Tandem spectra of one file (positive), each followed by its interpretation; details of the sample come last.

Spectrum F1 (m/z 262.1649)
57.071:7 [C4H9+] / 60.082:12 [C3H10N+] / 70.066:34 [C4H8N+] / 72.082:9 [C4H10N+] / 85.028:100 [C4H5O2+] / 86.033:35 / 86.097:13 [C5H12N+] / 87.033:7 / 116.054:12 / 116.072:8 [C5H10NO2+] / 120.082:24 [C8H10N+] / 140.902:8 / 202.118:9
Assignment: Fragments are those of a acylcarnitine. Mass fits CAR 5:0;O, C12H23NO5, as [M+H]+. Only the carbons, unsaturation and extra oxygens of the chain are known. Retention time: 142 s.

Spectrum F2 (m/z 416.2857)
59.050:12 [C3H7O+] / 70.065:14 / 72.081:8 / 84.081:9 / 86.096:23 / 87.044:8 [C4H7O2+] / 89.060:100 [C4H9O2+] / 103.075:8 [C5H11O2+] / 129.102:10 / 133.086:74 [C6H13O3+] / 143.118:11 / 147.102:11 [C7H15O3+] / 177.112:18 [C8H17O4+] / 399.259:9 [C18H39O9+ loss of NH3]
Assignment: Composition C18H42NO9+; not identified further. Class: Organooxygen compounds. Retention time: 148 s.

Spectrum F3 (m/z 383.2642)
57.034:23 [C3H5O+] / 59.050:100 [C3H7O+] / 70.066:8 / 75.045:19 [C3H7O2+] / 86.097:7 / 89.060:73 [C4H9O2+] / 101.061:6 [C5H9O2+] / 103.076:36 [C5H11O2+] / 115.076:9 [C6H11O2+] / 117.092:7 [C6H13O2+] / 133.086:44 [C6H13O3+] / 147.104:23 / 181.087:7 [C10H13O3+] / 253.144:13
Assignment: Ion C18H39O8+, likely [M+H]+ of C18H38O8; structure open. Retention time: 170 s.

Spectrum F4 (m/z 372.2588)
59.050:19 [C3H7O+] / 70.065:11 / 72.082:6 / 86.097:33 / 87.044:7 [C4H7O2+] / 89.060:100 [C4H9O2+] / 103.075:10 [C5H11O2+] / 132.102:8 / 133.086:67 [C6H13O3+] / 134.090:5 / 147.102:11 [C7H15O3+] / 177.112:12 [C8H17O4+] / 191.128:6 [C9H19O4+] / 355.233:13 [C16H35O8+ loss of NH3]
Assignment: Composition C16H38NO8+; not identified further. Retention time: 139 s.

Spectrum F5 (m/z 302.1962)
60.081:14 [C3H10N+] / 72.081:20 [C4H10N+] / 81.070:37 [C6H9+] / 85.029:53 [C4H5O2+] / 86.097:15 [C5H12N+] / 99.081:87 [C6H11O+] / 100.085:6 / 145.050:6 [C6H9O4+] / 159.103:7 / 188.071:12 / 205.098:9 / 243.123:10 [C12H19O5+ loss of C3H9N] / 287.145:5 / 302.195:100 [C15H28NO5+ precursor]
Assignment: Level 3: CAR 8:1;O | C15H27NO5 | [M+H]+. The places of the oxygens and of any double bond are not determined. Retention time: 121 s.

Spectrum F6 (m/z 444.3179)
59.050:52 [C3H7O+] / 70.066:8 / 72.082:9 / 86.097:24 / 87.045:10 [C4H7O2+] / 89.060:100 [C4H9O2+] / 101.060:12 [C5H9O2+] / 103.076:41 [C5H11O2+] / 133.086:41 [C6H13O3+] / 147.102:41 [C7H15O3+] / 161.119:8 / 177.115:7 / 191.131:8 / 427.299:8
Assignment: Composition C20H46NO9+; not identified further. Class: Organooxygen compounds. Retention time: 174 s.

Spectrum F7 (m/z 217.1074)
55.055:9 [C4H7+] / 83.049:14 [C5H7O+] / 89.060:14 [C4H9O2+] / 101.060:16 [C5H9O2+] / 111.044:60 [C6H7O2+] / 129.055:25 [C6H9O3+ loss of C4H8O2] / 155.070:100 [C8H11O3+ loss of C2H6O2] / 156.076:10 / 172.953:7 / 173.081:86 [C8H13O4+ loss of C2H4O] / 174.084:9 / 194.944:5 / 199.097:10 [C10H15O4+ loss of H2O] / 217.107:65 [C10H17O5+ precursor]
Assignment: Composition C10H17O5+; not identified further. Retention time: 141 s.

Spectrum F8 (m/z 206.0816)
73.065:43 / 84.961:14 / 118.065:90 [C8H8N+ from *c1c[nH]c2ccccc12] / 130.065:71 [C9H8N+ indolylmethyl (quinolinium)] / 132.081:20 [C9H10N+ from *Cc1c[nH]c2ccccc12] / 144.083:15 / 146.062:60 / 160.076:91 [C10H10NO+ loss of CH2O2] / 161.081:14 / 170.063:35 / 184.970:24 / 188.071:100 [C11H10NO2+ loss of H2O] / 189.077:14 [C11H11NO2+•] / 206.081:59 [C11H12NO3+ precursor]
Assignment: [M+H]+ of Indolelactic acid (C11H11NO3); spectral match. O=C(O)C(O)Cc1c[nH]c2ccccc12. (Indoles and derivatives). Retention time: 152 s.

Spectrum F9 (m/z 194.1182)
58.066:15 [C3H8N+] / 76.040:24 [C2H6NO2+] / 91.054:31 [C7H7+] / 92.059:4 / 107.050:1 / 109.960:1 / 135.044:49 [C8H7O2+ loss of C3H9N] / 136.048:6 / 149.963:1 / 170.975:2 / 172.953:9 / 188.925:4 / 190.964:4 / 194.118:100 [C11H16NO2+ precursor]
Assignment: Composition C11H16NO2+; not identified further. Retention time: 120 s.

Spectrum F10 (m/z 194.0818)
58.066:16 [C3H8N+] / 59.050:5 [C3H7O+] / 76.040:71 [C2H6NO2+] / 91.054:100 [C7H7+ benzyl/tropylium] / 92.058:12 / 107.050:3 / 135.044:63 [C8H7O2+ loss of C2H5NO] / 136.048:6 / 172.953:9 / 188.928:5 / 190.966:3
Assignment: [M+H]+ of C10H11NO3: Phenylacetylglycine, O=C(O)CNC(=O)Cc1ccccc1. Class: Carboxylic acids and derivatives. Retention time: 118 s.
Possible structures for C10H11NO3 [M+H]+ (probability): Phenylacetylglycine, O=C(O)CNC(=O)Cc1ccccc1: 0.91; not listed: 0.09

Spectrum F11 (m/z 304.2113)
60.081:12 [C3H10N+] / 83.086:2 / 85.028:100 [C4H5O2+] / 86.032:5 / 97.101:4 [C7H13+] / 103.039:6 [C4H7O3+] / 125.096:7 [C8H13O+] / 143.107:2 / 144.102:4 / 145.050:11 [C6H9O4+] / 227.128:4 [C12H19O4+ loss of C3H11NO] / 245.138:5 [C12H21O5+ loss of C3H9N] / 304.211:61 [C15H30NO5+ precursor]
Assignment: Fragments are those of a acylcarnitine. Mass fits CAR 8:0;O, C15H29NO5, as [M+H]+. The places of the oxygens and of any double bond are not determined. Retention time: 150 s.

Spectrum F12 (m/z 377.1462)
57.034:6 [C3H5O+] / 69.034:11 [C4H5O+] / 70.065:11 / 71.050:4 [C4H7O+] / 72.081:12 / 86.097:11 / 99.044:10 [C5H7O2+] / 120.081:4 / 129.103:6 / 172.090:6 / 216.077:5 [C11H10N3O2+] / 243.088:92 / 244.091:15 / 377.146:100 [C17H21N4O6+ precursor]
Assignment: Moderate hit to Riboflavin, O=c1nc2n(CC(O)C(O)C(O)CO)c3cc(C)c(C)cc3nc-2c(=O)[nH]1; C17H20N4O6 as [M+H]+. The formula is firmer than the structure. Retention time: 125 s.

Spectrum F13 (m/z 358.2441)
59.050:5 [C3H7O+] / 70.066:12 / 86.097:15 / 87.044:6 [C4H7O2+] / 89.060:100 [C4H9O2+] / 90.063:5 / 129.102:4 / 133.086:57 [C6H13O3+] / 134.090:4 / 147.102:4 / 177.112:16 [C8H17O4+] / 239.149:4 / 341.217:15 [C15H33O8+ loss of NH3] / 342.220:4
Assignment: Ion C15H36NO8+, likely [M+NH4]+ of C15H32O8; structure open. Class: Organooxygen compounds. Retention time: 127 s.
Possible structures for C15H32O8 [M+NH4]+ (probability): COCCOCCOCCOCCOCCOCCOCCO: 0.30; OCCCOCCOCCOCCOCCOCCOCCO: 0.19; CC(O)COCCOCCOCCOCCOCCOCCO: 0.17; CC(CO)OCCOCCOCCOCCOCCOCCO (in silico): 0.03; not listed: 0.31

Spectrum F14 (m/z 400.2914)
59.050:100 [C3H7O+] / 70.066:9 / 72.082:8 / 86.097:21 / 89.060:88 [C4H9O2+] / 101.060:15 [C5H9O2+] / 103.075:60 [C5H11O2+] / 117.093:9 / 133.086:43 [C6H13O3+] / 147.102:42 [C7H15O3+] / 161.120:12 [C11H15N+•] / 191.131:12 [C12H17NO+•] / 205.147:9 / 383.264:17 [C18H39O8+ loss of NH3]
Assignment: Composition C18H42NO8+; not identified further. Retention time: 169 s.

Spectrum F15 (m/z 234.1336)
83.049:3 / 89.060:6 [C4H9O2+] / 101.060:4 [C5H9O2+] / 111.044:24 [C6H7O2+] / 129.055:8 [C6H9O3+] / 155.070:34 [C8H11O3+ loss of C2H9NO2] / 156.074:5 / 173.081:46 [C8H13O4+ loss of C2H7NO] / 174.084:5 / 179.109:2 / 199.097:7 [C10H15O4+ loss of H2O + NH3] / 217.079:3 / 217.107:100 [C10H17O5+ loss of NH3] / 218.111:16
Assignment: Composition C10H20NO5+; not identified further. Retention time: 142 s.

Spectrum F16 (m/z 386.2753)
59.050:43 [C3H7O+] / 70.065:8 / 86.097:7 / 87.044:7 [C4H7O2+] / 89.060:100 [C4H9O2+] / 90.064:5 / 101.060:6 [C5H9O2+] / 103.075:35 [C5H11O2+] / 133.086:44 [C6H13O3+] / 147.102:28 [C7H15O3+] / 177.112:6 [C8H17O4+] / 191.128:12 [C9H19O4+] / 205.144:5 [C10H21O4+] / 369.248:16 [C17H37O8+ loss of NH3]
Assignment: Ion C17H40NO8+, likely [M+NH4]+ of C17H36O8; structure open. Class: Organooxygen compounds. Retention time: 154 s.

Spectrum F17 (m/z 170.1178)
55.055:39 [C4H7+] / 67.055:31 [C5H7+] / 72.045:52 [C3H6NO+ loss of C6H10O] / 79.054:34 [C6H7+ loss of C3H9NO2] / 83.086:83 [C6H11+ loss of C3H5NO2] / 89.071:84 / 97.101:100 [C7H13+ loss of C2H3NO2] / 107.086:88 [C8H11+ loss of CH5NO2] / 109.101:23 / 124.112:43 [C8H14N+ loss of CH2O2] / 125.096:89 [C8H13O+ loss of CH3NO] / 135.081:40 [C9H11O+ loss of H2O + NH3] / 142.123:30 / 170.118:57 [C9H16NO2+ precursor]
Assignment: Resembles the [M+H-H2O]+ spectrum of Azelaic acid (O=C(O)CCCCCCCC(=O)O, m/z 171.1016); the precursor differs by +HN -O. That gives C9H16NO2+. Most simply O replaced by NH (such as acid to amide), position undetermined. Treat the relationship as a lead only. Retention time: 133 s.

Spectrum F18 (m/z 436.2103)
69.070:50 [C5H9+] / 70.065:18 [C4H8N+] / 86.097:25 [C5H12N+] / 116.018:18 / 130.050:53 [C5H8NO3+] / 143.091:16 / 144.012:17 [C5H6NO2S+] / 161.100:16 [C8H17OS+] / 162.022:100 [C5H8NO3S+] / 187.115:23 [C10H19OS+] / 272.131:26 [C13H22NO3S+] / 290.146:38 / 307.167:22 [C13H27N2O4S+] / 361.179:15 [C16H29N2O5S+ loss of C2H5NO2]
Assignment: Ion C18H34N3O7S+, likely [M+H]+ of C18H33N3O7S; structure open. Class: Carboxylic acids and derivatives. Retention time: 167 s.

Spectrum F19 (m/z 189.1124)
55.055:30 [C4H7+] / 73.065:15 [C4H9O+] / 76.040:19 / 83.086:40 [C6H11+] / 95.085:28 [C7H11+ loss of C2H6O4] / 97.101:100 [C7H13+ loss of C2H4O4] / 101.060:16 [C5H9O2+ loss of C4H8O2] / 105.963:16 / 107.086:20 [C8H11+ loss of CH6O4] / 116.966:16 / 125.096:98 [C8H13O+ loss of CH2O2 + H2O] / 139.982:26 / 167.977:40 / 189.112:35 [C9H17O4+ precursor]
Assignment: Ion C9H17O4+, likely [M+H]+ of C9H16O4; structure open. Class: Fatty Acyls. Retention time: 170 s.
Possible structures for C9H16O4 [M+H]+ (probability): Azelaic acid, O=C(O)CCCCCCCC(=O)O: 0.48; 3-ethylheptanedioic acid, CCC(CCCC(=O)O)CC(=O)O: 0.03; 3,4-dimethylheptanedioic acid, CC(CCC(=O)O)C(C)CC(=O)O: 0.03; not listed: 0.46

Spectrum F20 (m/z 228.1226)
67.055:4 / 69.071:11 [C5H9+] / 97.102:5 [C7H13+] / 109.066:4 / 109.102:15 [C8H13+] / 114.056:26 / 123.082:11 / 125.097:6 [C8H13O+] / 126.055:21 [C6H8NO2+] / 127.033:8 / 163.942:9 / 165.093:5 / 182.118:100 [C10H16NO2+ loss of CH2O2] / 183.124:16
Assignment: Ion C11H18NO4+, likely [M+H]+ of C11H17NO4; structure open. Class: Carboxylic acids and derivatives. Retention time: 171 s.
Possible structures for C11H17NO4 [M+H]+ (probability): 2-(2,6-dioxopiperidin-1-yl)-4-methylpentanoic acid, CC(C)CC(C(=O)O)N1C(=O)CCCC1=O: 0.14; 2-(2,6-dioxopiperidin-1-yl)-3-methylpentanoic acid, CCC(C)C(C(=O)O)N1C(=O)CCCC1=O: 0.14; 2-(2,6-dioxopiperidin-1-yl)hexanoic acid, CCCCC(C(=O)O)N1C(=O)CCCC1=O: 0.08; not listed: 0.64

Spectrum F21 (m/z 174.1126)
70.066:2 / 86.097:100 [C5H12N+ loss of C3H4O3] / 87.101:5 / 88.022:4 / 97.008:2 / 106.993:4 / 122.019:7 / 125.003:15 / 128.107:19 [C7H14NO+ loss of CH2O2] / 132.102:28 [C6H14NO2+ loss of C2H2O] / 150.015:10 / 158.005:4
Assignment: Ion C8H16NO3+, likely [M+H]+ of C8H15NO3; structure open. Retention time: 126 s.
Possible structures for C8H15NO3 [M+H]+ (probability): N-acetyl-l-leucine, CC(=O)NC(CC(C)C)C(=O)O: 0.19; N-Acetyl-allo-isoleucine, CCC(C)C(NC(C)=O)C(=O)O: 0.12; N-acetyl-d-norleucine, CCCCC(NC(C)=O)C(=O)O: 0.10; not listed: 0.59

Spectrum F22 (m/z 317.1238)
86.097:4 / 159.092:13 [C10H11N2+] / 198.103:7 [C12H12N3+] / 214.098:13 [C12H12N3O+] / 228.113:21 [C13H14N3O+ loss of C2H3NO3] / 229.119:4 / 268.095:5 / 274.123:11 / 285.098:10 [C14H13N4O3+ loss of CH4O] / 299.081:5 / 299.113:100 [C15H15N4O3+ loss of H2O] / 300.116:26 / 301.159:5 / 317.124:7 [C15H17N4O4+ precursor]
Assignment: Ion C15H17N4O4+, likely [M+H]+ of C15H16N4O4; structure open. Class: Pteridines and derivatives. Retention time: 153 s.

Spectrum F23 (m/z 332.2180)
70.065:12 [C4H8N+] / 72.081:100 [C4H10N+] / 74.060:44 [C3H8NO+] / 84.081:8 [C5H10N+] / 86.097:37 [C5H12N+] / 128.107:39 [C7H14NO+] / 129.104:8 / 132.102:19 [C6H14NO2+] / 138.092:8 [C8H12NO+] / 173.129:72 [C8H17N2O2+] / 187.144:9 [C9H19N2O2+] / 188.071:19 / 201.124:68 [C9H17N2O3+] / 233.150:51 [C10H21N2O4+ loss of C5H9NO]
Assignment: Ion C15H30N3O5+, likely [M+H]+ of C15H29N3O5; structure open. Retention time: 119 s.
Possible structures for C15H29N3O5 [M+H]+ (probability): Val-Thr-Leu, CC(C)CC(NC(=O)C(NC(=O)C(N)C(C)C)C(C)O)C(=O)O: 0.13; Val-Thr-Ile, CCC(C)C(NC(=O)C(NC(=O)C(N)C(C)C)C(C)O)C(=O)O: 0.05; not listed: 0.82

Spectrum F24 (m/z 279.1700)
86.097:100 [C5H12N+] / 87.100:6 / 120.081:47 [C8H10N+] / 121.086:4 / 123.081:4 / 149.024:4 [C8H5O3+] / 166.086:11 [C9H12NO2+] / 279.170:5 [C15H23N2O3+ precursor]
Assignment: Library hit: H-Leu-Phe-OH; C15H22N2O3; [M+H]+; CC(C)CC(N)C(=O)NC(Cc1ccccc1)C(=O)O. A positional isomer or stereoisomer could give the same spectrum. Compound class: Organic acids and derivatives > Carboxylic acids and derivatives. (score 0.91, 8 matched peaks). Retention time: 141 s.

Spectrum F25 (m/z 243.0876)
172.087:17 [C10H10N3+ loss of C2HNO2] / 173.090:2 / 174.105:1 / 190.098:1 / 198.069:1 / 200.082:3 [C11H10N3O+ loss of HNCO] / 216.077:16 [C11H10N3O2+ loss of HCN] / 217.080:2 / 218.094:1 / 243.087:100 [C12H11N4O2+ precursor]
Assignment: C12H10N4O2, seen as [M+H]+. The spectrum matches lumichrome, Cc1cc2nc3[nH]c(=O)[nH]c(=O)c3nc2cc1C (MSI level 2). Stereochemistry is not determined. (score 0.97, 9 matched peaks). Retention time: 169 s.

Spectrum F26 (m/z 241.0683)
57.034:2 / 159.065:31 [C7H11O4+ loss of C2H3NaO2] / 181.047:100 [C7H10NaO4+ loss of C2H4O2] / 182.053:9 / 241.068:76 [C9H14NaO6+ precursor]
Assignment: [M+Na]+ of C9H14O6: triacetin, CC(=O)OCC(COC(C)=O)OC(C)=O. Class: Glycerolipids. Retention time: 155 s.
Possible structures for C9H14O6 [M+Na]+ (probability): triacetin, CC(=O)OCC(COC(C)=O)OC(C)=O: 0.90; not listed: 0.10

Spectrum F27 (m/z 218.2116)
57.071:3 [C4H9+] / 70.066:2 / 71.086:1 [C5H11+] / 88.076:8 / 102.092:2 / 106.087:5 / 125.097:1 / 172.953:6 / 190.965:3 / 194.946:1 / 200.201:7 [C12H26NO+ loss of H2O] / 201.206:1 / 203.146:3 / 218.212:100 [C12H28NO2+ precursor]
Assignment: Composition C12H28NO2+; not identified further. Retention time: 173 s.

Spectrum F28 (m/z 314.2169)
59.050:9 [C3H7O+] / 70.065:7 / 72.082:6 / 86.097:14 / 89.060:100 [C4H9O2+] / 90.064:5 / 133.086:73 [C6H13O3+] / 134.089:6 / 147.104:5 / 177.112:10 / 195.124:7 [C8H19O5+] / 239.153:5 / 297.190:28 [C13H29O7+ loss of NH3] / 298.193:5
Assignment: Ion C13H32NO7+, likely [M+NH4]+ of C13H28O7; structure open. Retention time: 116 s.
Possible structures for C13H28O7 [M+NH4]+ (probability): hexaethylene glycol monomethyl ether, COCCOCCOCCOCCOCCOCCO: 0.30; OCCCOCCOCCOCCOCCOCCO: 0.25; CC(O)COCCOCCOCCOCCOCCO: 0.07; not listed: 0.38

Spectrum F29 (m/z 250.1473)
57.071:4 [C4H9+] / 59.050:7 [C3H7O+] / 62.991:4 [CH3OS+] / 69.070:63 [C5H9+] / 87.026:7 [C4H7S+] / 88.039:7 [C3H6NO2+] / 111.117:23 [C8H15+] / 143.089:5 [C8H15S+] / 161.099:100 [C8H17OS+ loss of C3H7NO2] / 162.103:12 / 215.111:6 [C11H19O2S+ loss of H2O + NH3] / 232.140:4 / 233.120:21 [C11H21O3S+ loss of NH3] / 234.128:4
Assignment: Composition C11H24NO3S+; not identified further. Class: Carboxylic acids and derivatives. Retention time: 156 s.

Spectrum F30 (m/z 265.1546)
70.066:7 [C4H8N+] / 72.081:9 [C4H10N+] / 86.097:9 [C5H12N+] / 132.083:8 / 134.062:8 / 136.078:7 / 184.115:7 / 229.134:10 [C14H17N2O+ loss of 2 H2O] / 230.118:79 [C14H16NO2+ loss of H2O + NH3] / 231.121:14 / 247.144:100 [C14H19N2O2+ loss of H2O] / 248.131:28 / 248.151:20 [C14H20N2O2+•] / 265.155:48 [C14H21N2O3+ precursor]
Assignment: Ion C14H21N2O3+, likely [M+H]+ of C14H20N2O3; structure open. Retention time: 130 s.
Possible structures for C14H20N2O3 [M+H]+ (probability): 6-amino-2-(phenacylamino)hexanoic acid, NCCCCC(NCC(=O)c1ccccc1)C(=O)O: 0.08; NC(CCCCNCC(=O)c1ccccc1)C(=O)O (in silico): 0.07; not listed: 0.85

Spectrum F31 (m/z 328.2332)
59.050:22 [C3H7O+] / 70.065:15 / 72.081:6 / 86.097:14 / 89.060:100 [C4H9O2+] / 90.063:6 / 103.076:18 [C5H11O2+] / 120.081:7 / 133.086:56 [C6H13O3+] / 147.102:22 [C7H15O3+] / 177.112:10 [C8H17O4+] / 191.131:7 / 311.206:23 [C14H31O7+ loss of NH3] / 312.209:7
Assignment: Ion C14H34NO7+, likely [M+NH4]+ of C14H30O7; structure open. Class: Organooxygen compounds. Retention time: 133 s.
Possible structures for C14H30O7 [M+NH4]+ (probability): OCCCOCCOCCOCCOCCOCCCO: 0.10; OCCCOCCCOCCOCCOCCOCCO (in silico): 0.05; CC(O)COC(C)COCCOCCOCCOCCO (in silico): 0.04; not listed: 0.81

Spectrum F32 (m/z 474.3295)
59.050:18 [C3H7O+] / 70.065:22 / 72.082:11 / 84.081:6 / 86.097:26 / 87.045:11 [C4H7O2+] / 89.060:100 [C4H9O2+] / 90.064:4 / 103.076:12 [C5H11O2+] / 120.082:9 / 129.104:6 / 133.086:59 [C6H13O3+] / 147.102:15 [C7H15O3+] / 177.115:13 [C11H15NO+•]
Assignment: Composition C21H48NO10+; not identified further. Class: Organooxygen compounds. Retention time: 165 s.

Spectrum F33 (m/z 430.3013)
59.050:28 [C3H7O+] / 70.065:8 / 72.081:6 / 86.097:14 / 87.044:9 [C4H7O2+] / 89.060:100 [C4H9O2+] / 90.064:5 / 101.061:5 [C5H9O2+] / 103.075:22 [C5H11O2+] / 133.086:50 [C6H13O3+] / 147.102:24 [C7H15O3+] / 177.112:8 [C8H17O4+] / 191.131:9 / 413.277:9 [C19H41O9+ loss of NH3]
Assignment: Ion C19H44NO9+, likely [M+NH4]+ of C19H40O9; structure open. Class: Organooxygen compounds. Retention time: 160 s.

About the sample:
Organism: Mus musculus
Instrument: Q-Exactive
Preparation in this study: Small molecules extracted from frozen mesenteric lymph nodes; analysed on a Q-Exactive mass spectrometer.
Sample: genotype: LDLR knockout; material: mesenteric lymph node; medium: high-fat diet
Dataset: Mouse Mesenteric Lymph Node Metabolites
